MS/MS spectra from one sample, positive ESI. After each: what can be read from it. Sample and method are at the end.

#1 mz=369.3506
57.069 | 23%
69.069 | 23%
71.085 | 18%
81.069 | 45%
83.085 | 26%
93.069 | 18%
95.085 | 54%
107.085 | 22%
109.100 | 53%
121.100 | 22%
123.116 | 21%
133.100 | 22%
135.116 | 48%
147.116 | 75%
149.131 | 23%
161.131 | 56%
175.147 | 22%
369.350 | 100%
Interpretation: Ion formula C27H45+; adduct and structure open. Likely class: Steroids and steroid derivatives. Eluted at 447 s.

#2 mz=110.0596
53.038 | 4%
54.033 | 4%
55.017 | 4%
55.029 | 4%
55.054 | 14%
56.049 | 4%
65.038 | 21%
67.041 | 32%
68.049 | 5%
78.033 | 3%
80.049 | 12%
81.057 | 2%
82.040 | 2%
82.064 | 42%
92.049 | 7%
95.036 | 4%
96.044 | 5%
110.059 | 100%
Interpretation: Main product ions: 92.049 C6H6N+, 82.064 C5H8N+, 80.049 C5H6N+, 68.049 C4H6N+, 65.038 C5H5+, 55.054 C4H7+. Ion formula C6H8NO+; adduct and structure open. Eluted at 447 s.

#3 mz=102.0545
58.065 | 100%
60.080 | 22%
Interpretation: Ion formula C4H8NO2+; adduct and structure open. Eluted at 447 s.

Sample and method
Species: Homo sapiens
Instrument: Orbitrap Fusion Lumos
Method: C18 HSS T3, positive mode
Material: plasma (NIST RM 8231 suite)
Group: suite 1 material C
Extract: cold ethanol protein precipitation
Dataset: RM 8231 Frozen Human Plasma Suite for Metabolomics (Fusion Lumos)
